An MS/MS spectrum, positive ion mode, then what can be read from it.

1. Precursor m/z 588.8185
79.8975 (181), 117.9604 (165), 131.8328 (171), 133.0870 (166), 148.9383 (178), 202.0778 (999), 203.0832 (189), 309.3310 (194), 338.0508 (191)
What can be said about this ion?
No annotation. RT = 22.6 min CE 21.

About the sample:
Organism or sample type: Homo sapiens; human cytomegalovirus
Instrument: Thermo Orbitrap Exploris 240
Run details: time: 72 hours post infection; dose: 100 ug/mL; material: cultured primary fibroblast cells; treatment: HCMV infection with phosphonoacetic acid; strain: primary human foreskin fibroblasts (HFF); method: positive mode, reversed phase C18
Title: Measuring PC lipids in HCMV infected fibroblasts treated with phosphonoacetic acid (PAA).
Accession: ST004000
